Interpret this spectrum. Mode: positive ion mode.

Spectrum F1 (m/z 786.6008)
[184.075, 100] (C5H15NO4P+); [603.531, 4]; [645.582, 19] (C42H77O4+); [646.584, 10]; [786.597, 10] (C44H85NO8P+ precursor)
Result: Composition C44H85NO8P+; not identified further. Likely class: Glycerophospholipids. Confidence 0.97. RT = 609 s

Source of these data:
Acquired on: maXis
Run type: blank
Method: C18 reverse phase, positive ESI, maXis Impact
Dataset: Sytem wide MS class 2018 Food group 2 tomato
